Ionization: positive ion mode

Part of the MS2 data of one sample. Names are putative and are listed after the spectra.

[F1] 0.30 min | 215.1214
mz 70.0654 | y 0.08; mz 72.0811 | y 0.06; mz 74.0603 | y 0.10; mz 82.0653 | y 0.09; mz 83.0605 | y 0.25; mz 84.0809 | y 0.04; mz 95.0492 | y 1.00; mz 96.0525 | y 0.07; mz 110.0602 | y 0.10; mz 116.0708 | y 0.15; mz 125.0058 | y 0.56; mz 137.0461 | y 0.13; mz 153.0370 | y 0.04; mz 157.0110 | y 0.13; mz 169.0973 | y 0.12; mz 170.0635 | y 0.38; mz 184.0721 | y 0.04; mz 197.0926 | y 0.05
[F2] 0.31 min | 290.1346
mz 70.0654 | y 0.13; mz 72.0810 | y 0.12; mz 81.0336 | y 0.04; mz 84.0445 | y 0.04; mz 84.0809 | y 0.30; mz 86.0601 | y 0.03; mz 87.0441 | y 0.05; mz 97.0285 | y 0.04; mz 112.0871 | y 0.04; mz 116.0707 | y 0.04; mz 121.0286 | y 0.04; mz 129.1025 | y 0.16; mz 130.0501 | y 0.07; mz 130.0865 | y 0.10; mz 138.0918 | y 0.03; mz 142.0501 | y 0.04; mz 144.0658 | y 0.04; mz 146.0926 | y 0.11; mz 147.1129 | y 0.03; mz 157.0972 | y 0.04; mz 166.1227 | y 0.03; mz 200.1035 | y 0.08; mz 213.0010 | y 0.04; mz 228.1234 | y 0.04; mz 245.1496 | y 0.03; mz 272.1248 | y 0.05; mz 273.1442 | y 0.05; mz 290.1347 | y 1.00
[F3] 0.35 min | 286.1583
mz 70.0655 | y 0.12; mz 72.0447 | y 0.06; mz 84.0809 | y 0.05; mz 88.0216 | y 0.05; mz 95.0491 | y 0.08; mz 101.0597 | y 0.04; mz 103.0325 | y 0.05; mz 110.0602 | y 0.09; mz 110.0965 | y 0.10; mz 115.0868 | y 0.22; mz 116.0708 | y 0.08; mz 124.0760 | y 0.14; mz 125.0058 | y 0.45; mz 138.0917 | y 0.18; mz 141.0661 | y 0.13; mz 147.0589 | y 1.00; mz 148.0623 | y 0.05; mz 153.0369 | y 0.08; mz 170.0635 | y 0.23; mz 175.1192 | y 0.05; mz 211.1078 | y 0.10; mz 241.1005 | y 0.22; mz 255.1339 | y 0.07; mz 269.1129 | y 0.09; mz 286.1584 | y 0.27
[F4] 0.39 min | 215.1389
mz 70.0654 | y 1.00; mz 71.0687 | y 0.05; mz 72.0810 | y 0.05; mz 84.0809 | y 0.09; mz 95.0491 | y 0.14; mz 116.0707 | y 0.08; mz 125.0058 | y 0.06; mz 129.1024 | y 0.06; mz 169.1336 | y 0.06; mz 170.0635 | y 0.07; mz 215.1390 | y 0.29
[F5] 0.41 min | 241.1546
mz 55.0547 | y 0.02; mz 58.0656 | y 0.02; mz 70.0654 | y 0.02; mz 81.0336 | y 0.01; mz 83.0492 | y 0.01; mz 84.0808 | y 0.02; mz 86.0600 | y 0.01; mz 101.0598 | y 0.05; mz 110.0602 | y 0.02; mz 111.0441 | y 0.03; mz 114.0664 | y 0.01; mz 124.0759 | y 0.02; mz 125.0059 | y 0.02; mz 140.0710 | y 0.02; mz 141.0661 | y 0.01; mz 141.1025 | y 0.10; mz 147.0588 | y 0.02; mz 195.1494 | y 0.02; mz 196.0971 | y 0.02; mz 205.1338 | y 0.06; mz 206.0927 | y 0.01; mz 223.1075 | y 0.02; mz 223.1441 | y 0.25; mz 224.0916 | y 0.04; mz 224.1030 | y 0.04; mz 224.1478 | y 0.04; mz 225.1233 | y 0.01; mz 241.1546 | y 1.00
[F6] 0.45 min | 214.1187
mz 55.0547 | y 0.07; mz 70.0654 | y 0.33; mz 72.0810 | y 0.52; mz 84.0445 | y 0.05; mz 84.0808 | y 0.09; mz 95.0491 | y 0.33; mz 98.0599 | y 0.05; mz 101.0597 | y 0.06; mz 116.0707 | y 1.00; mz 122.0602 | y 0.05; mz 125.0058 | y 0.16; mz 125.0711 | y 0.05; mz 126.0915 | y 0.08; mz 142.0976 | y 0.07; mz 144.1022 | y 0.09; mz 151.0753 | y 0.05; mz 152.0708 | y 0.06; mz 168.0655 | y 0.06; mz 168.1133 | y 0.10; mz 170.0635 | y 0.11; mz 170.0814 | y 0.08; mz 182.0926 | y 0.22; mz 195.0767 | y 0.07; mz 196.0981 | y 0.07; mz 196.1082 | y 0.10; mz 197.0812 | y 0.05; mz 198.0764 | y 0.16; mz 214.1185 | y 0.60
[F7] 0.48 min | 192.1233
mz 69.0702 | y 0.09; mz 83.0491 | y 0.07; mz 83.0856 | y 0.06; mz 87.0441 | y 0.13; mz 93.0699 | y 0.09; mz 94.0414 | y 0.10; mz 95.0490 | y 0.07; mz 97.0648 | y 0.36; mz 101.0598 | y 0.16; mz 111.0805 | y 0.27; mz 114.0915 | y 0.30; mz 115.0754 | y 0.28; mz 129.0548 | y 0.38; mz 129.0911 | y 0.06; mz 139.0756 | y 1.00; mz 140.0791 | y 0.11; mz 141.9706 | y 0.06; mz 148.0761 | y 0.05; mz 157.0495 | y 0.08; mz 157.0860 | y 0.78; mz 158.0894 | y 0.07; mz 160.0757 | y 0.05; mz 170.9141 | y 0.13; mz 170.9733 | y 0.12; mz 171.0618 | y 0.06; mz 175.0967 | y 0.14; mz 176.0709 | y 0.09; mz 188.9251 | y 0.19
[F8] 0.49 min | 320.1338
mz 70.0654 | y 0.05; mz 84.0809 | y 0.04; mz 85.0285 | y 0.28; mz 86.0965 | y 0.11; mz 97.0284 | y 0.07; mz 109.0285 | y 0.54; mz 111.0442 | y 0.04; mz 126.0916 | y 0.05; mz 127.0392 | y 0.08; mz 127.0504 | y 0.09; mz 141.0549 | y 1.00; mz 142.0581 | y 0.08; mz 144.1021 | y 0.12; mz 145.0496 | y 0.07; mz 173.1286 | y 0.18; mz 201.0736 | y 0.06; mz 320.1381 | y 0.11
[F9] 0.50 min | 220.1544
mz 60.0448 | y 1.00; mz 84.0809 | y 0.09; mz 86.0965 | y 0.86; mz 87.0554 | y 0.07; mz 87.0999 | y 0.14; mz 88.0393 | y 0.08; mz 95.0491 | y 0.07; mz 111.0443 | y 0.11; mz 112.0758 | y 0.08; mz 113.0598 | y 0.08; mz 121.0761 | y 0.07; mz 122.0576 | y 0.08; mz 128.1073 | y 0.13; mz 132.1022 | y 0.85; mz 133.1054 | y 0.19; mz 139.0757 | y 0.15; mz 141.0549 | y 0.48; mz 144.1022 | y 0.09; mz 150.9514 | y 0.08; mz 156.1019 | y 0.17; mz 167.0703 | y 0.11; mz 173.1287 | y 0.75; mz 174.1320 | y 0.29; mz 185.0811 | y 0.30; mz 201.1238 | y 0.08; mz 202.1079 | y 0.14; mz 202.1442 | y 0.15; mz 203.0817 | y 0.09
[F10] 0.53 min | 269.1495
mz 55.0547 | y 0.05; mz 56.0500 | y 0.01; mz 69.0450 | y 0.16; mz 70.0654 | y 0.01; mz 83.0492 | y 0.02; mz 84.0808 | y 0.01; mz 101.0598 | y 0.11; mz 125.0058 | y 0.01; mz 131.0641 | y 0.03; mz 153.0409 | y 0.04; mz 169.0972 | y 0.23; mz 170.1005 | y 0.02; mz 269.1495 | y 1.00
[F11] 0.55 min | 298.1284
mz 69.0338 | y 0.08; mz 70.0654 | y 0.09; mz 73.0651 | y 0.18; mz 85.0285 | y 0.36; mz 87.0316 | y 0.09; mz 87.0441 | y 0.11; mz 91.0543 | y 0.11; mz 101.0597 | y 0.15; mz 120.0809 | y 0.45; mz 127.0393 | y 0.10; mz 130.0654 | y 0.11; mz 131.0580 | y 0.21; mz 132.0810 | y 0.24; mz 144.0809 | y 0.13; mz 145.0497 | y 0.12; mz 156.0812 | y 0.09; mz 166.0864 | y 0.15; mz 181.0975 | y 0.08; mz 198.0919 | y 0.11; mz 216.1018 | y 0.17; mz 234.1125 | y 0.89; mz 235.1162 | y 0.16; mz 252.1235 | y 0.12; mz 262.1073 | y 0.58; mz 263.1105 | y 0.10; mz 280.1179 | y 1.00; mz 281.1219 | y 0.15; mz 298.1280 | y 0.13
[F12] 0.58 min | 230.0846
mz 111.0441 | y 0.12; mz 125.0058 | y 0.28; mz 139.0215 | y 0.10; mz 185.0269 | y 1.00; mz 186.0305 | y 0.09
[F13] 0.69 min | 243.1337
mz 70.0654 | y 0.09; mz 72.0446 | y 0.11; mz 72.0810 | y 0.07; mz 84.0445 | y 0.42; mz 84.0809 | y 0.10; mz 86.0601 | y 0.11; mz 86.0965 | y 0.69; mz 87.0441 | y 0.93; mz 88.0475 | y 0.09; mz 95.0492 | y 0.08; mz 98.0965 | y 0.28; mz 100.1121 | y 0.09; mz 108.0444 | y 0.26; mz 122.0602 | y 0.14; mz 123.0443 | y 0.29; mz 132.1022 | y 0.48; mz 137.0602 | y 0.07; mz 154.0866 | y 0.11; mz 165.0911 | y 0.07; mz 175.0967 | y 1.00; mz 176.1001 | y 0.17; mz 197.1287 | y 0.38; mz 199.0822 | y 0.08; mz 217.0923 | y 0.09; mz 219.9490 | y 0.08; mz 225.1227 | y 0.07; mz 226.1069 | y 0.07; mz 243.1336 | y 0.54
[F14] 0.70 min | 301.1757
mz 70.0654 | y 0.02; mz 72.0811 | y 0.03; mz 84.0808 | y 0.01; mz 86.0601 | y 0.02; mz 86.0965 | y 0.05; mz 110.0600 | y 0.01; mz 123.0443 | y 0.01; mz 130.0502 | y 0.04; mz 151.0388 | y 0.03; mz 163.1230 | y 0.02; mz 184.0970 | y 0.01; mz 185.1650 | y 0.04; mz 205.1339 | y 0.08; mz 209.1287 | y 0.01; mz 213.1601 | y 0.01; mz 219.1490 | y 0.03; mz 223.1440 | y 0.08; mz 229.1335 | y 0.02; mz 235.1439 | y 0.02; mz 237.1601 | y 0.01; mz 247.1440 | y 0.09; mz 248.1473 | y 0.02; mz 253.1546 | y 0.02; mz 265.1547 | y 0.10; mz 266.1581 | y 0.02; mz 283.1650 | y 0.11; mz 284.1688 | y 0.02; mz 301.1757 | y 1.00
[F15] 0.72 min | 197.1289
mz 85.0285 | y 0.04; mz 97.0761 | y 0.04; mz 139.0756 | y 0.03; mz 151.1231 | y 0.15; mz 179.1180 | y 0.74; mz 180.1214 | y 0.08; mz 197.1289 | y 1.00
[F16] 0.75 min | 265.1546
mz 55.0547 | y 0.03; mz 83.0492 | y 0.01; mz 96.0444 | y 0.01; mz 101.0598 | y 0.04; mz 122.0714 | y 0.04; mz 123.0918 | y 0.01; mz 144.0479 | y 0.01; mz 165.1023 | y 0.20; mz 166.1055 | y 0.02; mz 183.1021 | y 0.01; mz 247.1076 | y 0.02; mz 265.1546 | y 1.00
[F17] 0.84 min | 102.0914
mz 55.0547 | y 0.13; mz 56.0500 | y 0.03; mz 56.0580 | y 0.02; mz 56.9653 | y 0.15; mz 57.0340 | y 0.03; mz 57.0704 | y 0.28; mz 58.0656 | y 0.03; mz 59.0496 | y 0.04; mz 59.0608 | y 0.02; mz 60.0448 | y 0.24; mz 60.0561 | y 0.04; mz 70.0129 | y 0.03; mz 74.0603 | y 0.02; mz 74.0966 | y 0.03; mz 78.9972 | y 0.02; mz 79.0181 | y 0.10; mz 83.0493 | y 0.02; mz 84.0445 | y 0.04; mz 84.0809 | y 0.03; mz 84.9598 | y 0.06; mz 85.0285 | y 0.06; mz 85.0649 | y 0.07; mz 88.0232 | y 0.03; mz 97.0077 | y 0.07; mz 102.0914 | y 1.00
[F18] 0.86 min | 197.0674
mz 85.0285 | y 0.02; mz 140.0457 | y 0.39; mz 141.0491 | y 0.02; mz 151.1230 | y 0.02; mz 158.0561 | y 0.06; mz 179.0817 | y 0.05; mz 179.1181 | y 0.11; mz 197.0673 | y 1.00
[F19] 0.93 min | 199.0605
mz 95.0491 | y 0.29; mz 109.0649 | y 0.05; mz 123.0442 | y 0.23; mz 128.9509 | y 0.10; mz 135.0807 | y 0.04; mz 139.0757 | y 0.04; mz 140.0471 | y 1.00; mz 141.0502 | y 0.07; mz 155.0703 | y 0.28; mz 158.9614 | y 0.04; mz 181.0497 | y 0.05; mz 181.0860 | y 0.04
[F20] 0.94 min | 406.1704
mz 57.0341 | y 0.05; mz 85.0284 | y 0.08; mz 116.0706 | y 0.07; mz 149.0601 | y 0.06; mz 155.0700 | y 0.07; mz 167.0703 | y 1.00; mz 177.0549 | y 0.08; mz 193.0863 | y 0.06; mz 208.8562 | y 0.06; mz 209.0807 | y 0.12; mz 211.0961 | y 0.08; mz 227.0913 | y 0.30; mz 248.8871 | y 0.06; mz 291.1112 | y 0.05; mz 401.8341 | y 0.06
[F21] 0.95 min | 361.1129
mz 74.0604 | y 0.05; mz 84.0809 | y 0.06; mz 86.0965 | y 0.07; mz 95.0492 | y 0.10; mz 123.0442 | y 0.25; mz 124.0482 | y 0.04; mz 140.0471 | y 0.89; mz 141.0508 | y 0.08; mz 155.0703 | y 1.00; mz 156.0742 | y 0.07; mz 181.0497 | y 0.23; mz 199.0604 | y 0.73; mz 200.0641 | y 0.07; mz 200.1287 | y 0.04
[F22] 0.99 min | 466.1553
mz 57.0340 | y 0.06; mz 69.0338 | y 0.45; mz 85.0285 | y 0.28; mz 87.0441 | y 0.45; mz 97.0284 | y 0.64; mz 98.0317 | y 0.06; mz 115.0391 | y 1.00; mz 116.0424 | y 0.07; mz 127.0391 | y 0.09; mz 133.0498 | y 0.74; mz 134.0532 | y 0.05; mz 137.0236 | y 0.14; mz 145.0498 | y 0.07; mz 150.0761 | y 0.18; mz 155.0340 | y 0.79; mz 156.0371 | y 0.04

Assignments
F1 (215.1214): C10H19N2OS+; most likely C10H18N2OS as [M+H]+. No structure assigned.
Candidates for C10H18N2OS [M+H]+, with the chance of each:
  CN(C)Cc1ccc(CSCCN)o1 0.49
  none of these 0.51
Peaks:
  70.0654 C4H8N+
  72.0811 C4H10N+
  74.0603 C3H8NO+
  82.0653 C5H8N+
  83.0605 C4H7N2+
  84.0809 C5H10N+
  95.0492 C6H7O+
  110.0602 C6H8NO+
  170.0635 C8H12NOS+
F2 (290.1346): Tentative composition C11H20N3O6+.
Peaks:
  70.0654 C4H8N+
  72.0810 C4H10N+
  81.0336 C5H5O+
  84.0445 C4H6NO+
  84.0809 C5H10N+
  86.0601 C4H8NO+
  87.0441 C4H7O2+
  97.0285 C5H5O2+
  112.0871 C5H10N3+
  116.0707 C5H10NO2+
  121.0286 C7H5O2+
  129.1025 C6H13N2O+
  130.0501 C5H8NO3+
  130.0865 C6H12NO2+
  138.0918 C8H12NO+
  142.0501 C6H8NO3+
  144.0658 C6H10NO3+
  146.0926 C5H12N3O2+
  147.1129 C6H15N2O2+
  157.0972 C7H13N2O2+
  166.1227 C10H16NO+
  200.1035 C8H14N3O3+
  272.1248 C11H18N3O5+
  290.1347 precursor
F3 (286.1583): C13H24N3O2S+; most likely C13H23N3O2S as [M+H]+. No structure assigned.
Candidates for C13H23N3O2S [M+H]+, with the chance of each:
  CNC(C=O)NCCSCc1ccc(CN(C)C)o1 0.08
  CN(C)Cc1ccc(CSCCNC(=O)N(C)C)o1 (in silico) 0.06
  none of these 0.86
Peaks:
  70.0655 C4H8N+
  72.0447 C3H6NO+
  84.0809 C5H10N+
  88.0216 C3H6NS+
  95.0491 C6H7O+
  101.0597 C5H9O2+
  103.0325 C3H7N2S+
  110.0602 C6H8NO+
  110.0965 C7H12N+
  115.0868 C5H11N2O+
  116.0708 C5H10NO2+
  124.0760 C7H10NO+
  125.0058 C6H5OS+
  138.0917 C8H12NO+
  141.0661 C6H9N2O2+
  147.0589 C5H11N2OS+
  153.0369 C8H9OS+
  170.0635 C8H12NOS+
  241.1005 C11H17N2O2S+
  286.1584 precursor
F4 (215.1389): C10H19N2O3+; most likely C10H18N2O3 as [M+H]+. No structure assigned. Likely class: Carboxylic acids and derivatives.
Candidates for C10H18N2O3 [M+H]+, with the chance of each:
  H-Pro-Val-OH, CC(C)C(NC(=O)C1CCCN1)C(=O)O 0.16
  none of these 0.84
Peaks:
  70.0654 C4H8N+
  72.0810 C4H10N+
  84.0809 C5H10N+
  95.0491 C6H7O+
  116.0707 C5H10NO2+
  129.1024 C6H13N2O+
  169.1336 C9H17N2O+
  215.1390 precursor
F5 (241.1546): Tentative composition C12H21N2O3+.
Peaks:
  55.0547 C4H7+
  58.0656 C3H8N+
  70.0654 C4H8N+
  81.0336 C5H5O+
  83.0492 C5H7O+
  84.0808 C5H10N+
  86.0600 C4H8NO+
  101.0598 C5H9O2+
  110.0602 C6H8NO+
  111.0441 C6H7O2+
  124.0759 C7H10NO+
  140.0710 C7H10NO2+
  141.0661 C6H9N2O2+
  141.1025 C7H13N2O+
  195.1494 C11H19N2O+
  196.0971 C10H14NO3+
  205.1338 C12H17N2O+
  223.1441 C12H19N2O2+
  225.1233 C11H17N2O3+
  241.1546 precursor
F6 (214.1187): C9H16N3O3+; most likely C9H15N3O3 as [M+H]+. No structure assigned.
Candidates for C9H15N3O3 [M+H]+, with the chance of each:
  CC(C)C(NC(=O)C=CC(=N)N)C(=O)O (in silico) 0.13
  none of these 0.87
Peaks:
  55.0547 C4H7+
  70.0654 C4H8N+
  72.0810 C4H10N+
  84.0445 C4H6NO+
  84.0808 C5H10N+
  95.0491 C6H7O+
  98.0599 C5H8NO+
  101.0597 C5H9O2+
  116.0707 C5H10NO2+
  122.0602 C7H8NO+
  125.0711 C6H9N2O+
  126.0915 C7H12NO+
  142.0976 C6H12N3O+
  144.1022 C7H14NO2+
  152.0708 C8H10NO2+
  168.0655 C8H10NO3+
  168.1133 C8H14N3O+
  170.0814 C8H12NO3+
  182.0926 C8H12N3O2+
  196.1082 C9H14N3O2+
  214.1185 precursor
F7 (192.1233): Ion formula C8H18NO4+; adduct and structure open.
Peaks:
  69.0702 C5H9+
  83.0491 C5H7O+
  83.0856 C6H11+
  87.0441 C4H7O2+
  93.0699 C7H9+
  95.0490 C6H7O+
  97.0648 C6H9O+
  101.0598 C5H9O2+
  111.0805 C7H11O+
  115.0754 C6H11O2+
  129.0548 C6H9O3+
  129.0911 C7H13O2+
  139.0756 C8H11O2+
  157.0860 C8H13O3+
  175.0967 C8H15O4+
F8 (320.1338): C13H22NO8+; most likely C13H18O8 as [M+NH4]+. No structure assigned.
Candidates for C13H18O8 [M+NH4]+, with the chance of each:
  Methoxybenzenediol + O-Hex, COc1cc(O)ccc1OC1OC(CO)C(O)C(O)C1O 0.26
  COc1cc(O)cc(OC2OC(CO)C(O)C(O)C2O)c1 0.13
  Tachioside, COc1cc(OC2OC(CO)C(O)C(O)C2O)ccc1O 0.12
  COc1ccc(O)c(OC2OC(CO)C(O)C(O)C2O)c1 0.07
  COc1c(O)cccc1OC1OC(CO)C(O)C(O)C1O 0.06
  none of these 0.36
Peaks:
  85.0285 C4H5O2+
  97.0284 C5H5O2+
  109.0285 C6H5O2+
  111.0442 C6H7O2+
  127.0392 C6H7O3+
  141.0549 C7H9O3+
  145.0496 C6H9O4+
  320.1381 precursor
F9 (220.1544): C10H22NO4+; most likely C10H21NO4 as [M+H]+. No structure assigned.
Peaks:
  60.0448 C2H6NO+
  84.0809 C5H10N+
  86.0965 C5H12N+
  88.0393 C3H6NO2+
  95.0491 C6H7O+
  111.0443 C6H7O2+
  112.0758 C6H10NO+
  113.0598 C6H9O2+
  128.1073 C7H14NO+
  132.1022 C6H14NO2+
  139.0757 C8H11O2+
  144.1022 C7H14NO2+
  156.1019 C8H14NO2+
  202.1442 C10H20NO3+
F10 (269.1495): Tentative composition C13H21N2O4+.
Candidates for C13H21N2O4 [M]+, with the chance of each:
  O=C(O)CCCCn1cc[n+](CCCCC(=O)O)c1 (in silico) 0.17
  none of these 0.83
Peaks:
  55.0547 C4H7+
  56.0500 C3H6N+
  69.0450 C3H5N2+
  70.0654 C4H8N+
  83.0492 C5H7O+
  84.0808 C5H10N+
  101.0598 C5H9O2+
  169.0972 C8H13N2O2+
  269.1495 precursor
F11 (298.1284): C14H20NO6+; most likely C14H19NO6 as [M+H]+. No structure assigned.
Candidates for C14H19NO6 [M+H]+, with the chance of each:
  O=C(O)C(Cc1ccccc1)NCC1(O)OCC(O)C1O 0.24
  O=C(O)C(Cc1ccccc1)NCC(=O)C(O)C(O)CO 0.19
  none of these 0.57
Peaks:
  69.0338 C4H5O+
  70.0654 C4H8N+
  73.0651 C4H9O+
  85.0285 C4H5O2+
  87.0441 C4H7O2+
  91.0543 C7H7+
  101.0597 C5H9O2+
  120.0809 C8H10N+
  127.0393 C6H7O3+
  130.0654 C9H8N+
  132.0810 C9H10N+
  144.0809 C10H10N+
  145.0497 C6H9O4+
  156.0812 C11H10N+
  166.0864 C9H12NO2+
  198.0919 C13H12NO+
  216.1018 C13H14NO2+
  234.1125 C13H16NO3+
  252.1235 C13H18NO4+
  262.1073 C14H16NO4+
  280.1179 C14H18NO5+
  298.1280 precursor
F12 (230.0846): Tentative composition C10H16NO3S+.
Peaks:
  111.0441 C6H7O2+
  125.0058 C6H5OS+
  139.0215 C7H7OS+
  185.0269 C8H9O3S+
F13 (243.1337): Ion formula C11H19N2O4+; adduct and structure open.
Peaks:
  70.0654 C4H8N+
  72.0446 C3H6NO+
  72.0810 C4H10N+
  84.0445 C4H6NO+
  84.0809 C5H10N+
  86.0601 C4H8NO+
  86.0965 C5H12N+
  87.0441 C4H7O2+
  95.0492 C6H7O+
  98.0965 C6H12N+
  100.1121 C6H14N+
  108.0444 C6H6NO+
  122.0602 C7H8NO+
  123.0443 C7H7O2+
  132.1022 C6H14NO2+
  137.0602 C8H9O2+
  154.0866 C8H12NO2+
  165.0911 C10H13O2+
  175.0967 C8H15O4+
  197.1287 C10H17N2O2+
  225.1227 C11H17N2O3+
  226.1069 C11H16NO4+
  243.1336 precursor
F14 (301.1757): Tentative composition C14H25N2O5+.
Candidates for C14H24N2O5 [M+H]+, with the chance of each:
  CC12CN3CC(C)(CN(C1)C3C(O)C(O)C(O)CO)C2=O 0.16
  1-(6-pentylpyrazin-2-yl)pentane-1,2,3,4,5-pentol, CCCCCc1cncc(C(O)C(O)C(O)C(O)CO)n1 0.05
  none of these 0.79
Peaks:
  70.0654 C4H8N+
  72.0811 C4H10N+
  84.0808 C5H10N+
  86.0601 C4H8NO+
  86.0965 C5H12N+
  110.0600 C6H8NO+
  123.0443 C7H7O2+
  130.0502 C5H8NO3+
  151.0388 C8H7O3+
  163.1230 C10H15N2+
  184.0970 C9H14NO3+
  185.1650 C10H21N2O+
  205.1339 C12H17N2O+
  209.1287 C11H17N2O2+
  213.1601 C11H21N2O2+
  219.1490 C13H19N2O+
  223.1440 C12H19N2O2+
  229.1335 C14H17N2O+
  235.1439 C13H19N2O2+
  237.1601 C13H21N2O2+
  247.1440 C14H19N2O2+
  253.1546 C13H21N2O3+
  265.1547 C14H21N2O3+
  283.1650 C14H23N2O4+
  301.1757 precursor
F15 (197.1289): Tentative composition C10H17N2O2+.
Peaks:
  85.0285 C4H5O2+
  97.0761 C5H9N2+
  139.0756 C8H11O2+
  151.1231 C9H15N2+
  179.1180 C10H15N2O+
  197.1289 precursor
F16 (265.1546): Ion formula C14H21N2O3+; adduct and structure open.
Peaks:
  55.0547 C4H7+
  83.0492 C5H7O+
  96.0444 C5H6NO+
  101.0598 C5H9O2+
  123.0918 C7H11N2+
  165.1023 C9H13N2O+
  183.1021 C10H15O3+
  265.1546 precursor
F17 (102.0914): Ion formula C5H12NO+; adduct and structure open.
Peaks:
  55.0547 C4H7+
  56.0500 C3H6N+
  57.0340 C3H5O+
  57.0704 C4H9+
  58.0656 C3H8N+
  59.0496 C3H7O+
  60.0448 C2H6NO+
  74.0603 C3H8NO+
  74.0966 C4H12N+
  84.0809 C5H10N+
  85.0649 C5H9O+
  102.0914 precursor
F18 (197.0674): C7H9N4O3+; most likely C7H8N4O3 as [M+H]+. No structure assigned.
Candidates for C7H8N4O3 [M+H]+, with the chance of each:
  1,7-dimethyluric acid, Cn1c(=O)[nH]c2[nH]c(=O)n(C)c2c1=O 0.21
  1,9-dimethyluric acid, Cn1c(=O)[nH]c2c([nH]c(=O)n2C)c1=O 0.04
  1,3-dimethyluric acid, Cn1c(=O)c2[nH]c(=O)[nH]c2n(C)c1=O 0.04
  none of these 0.71
Peaks:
  85.0285 C4H5O2+
  140.0457 C5H6N3O2+
  158.0561 C5H8N3O3+
  197.0673 precursor
F19 (199.0605): C9H10O5, [M+H]+: Syringic acid or an isomer (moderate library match). COc1cc(C(=O)O)cc(OC)c1O Co-elutes with F21, which gives this ion as a fragment: possibly formed in the source.
Peaks:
  95.0491 C6H7O+
  123.0442 C7H7O2+
  140.0471 C7H8O3+•
  155.0703 C8H11O3+
  181.0497 C9H9O4+
F20 (406.1704): C17H28NO10+; most likely C17H24O10 as [M+NH4]+. No structure assigned.
Candidates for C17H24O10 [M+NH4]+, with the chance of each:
  COc1cc(CCC(=O)O)cc(OC)c1OC1OC(CO)C(O)C(O)C1O (in silico) 0.16
  COc1cc(CCC(=O)OC2OC(CO)C(O)C(O)C2O)cc(OC)c1O (in silico) 0.03
  none of these 0.81
Peaks:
  57.0341 C3H5O+
  85.0284 C4H5O2+
  149.0601 C9H9O2+
  155.0700 C8H11O3+
  167.0703 C9H11O3+
  177.0549 C10H9O3+
  193.0863 C11H13O3+
  209.0807 C11H13O4+
  211.0961 C11H15O4+
  227.0913 C11H15O5+
F21 (361.1129): C15H21O10+; most likely C15H20O10 as [M+H]+. No structure assigned. Likely class: Tannins.
Candidates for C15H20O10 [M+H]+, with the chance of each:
  Benzoic acid + 1O, 2MeO, O-Hex, COc1cc(C(=O)OC2OC(CO)C(O)C(O)C2O)cc(OC)c1O 0.29
  Glucosyringic acid, COc1cc(C(=O)O)cc(OC)c1OC1OC(CO)C(O)C(O)C1O 0.13
  none of these 0.58
Peaks:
  95.0492 C6H7O+
  123.0442 C7H7O2+
  140.0471 C7H8O3+•
  155.0703 C8H11O3+
  181.0497 C9H9O4+
  199.0604 C9H11O5+
F22 (466.1553): Ion formula C18H28NO13+; adduct and structure open.
Peaks:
  57.0340 C3H5O+
  69.0338 C4H5O+
  85.0285 C4H5O2+
  87.0441 C4H7O2+
  97.0284 C5H5O2+
  115.0391 C5H7O3+
  127.0391 C6H7O3+
  133.0498 C5H9O4+
  137.0236 C7H5O3+
  145.0498 C6H9O4+
  150.0761 C5H12NO4+
  155.0340 C7H7O4+
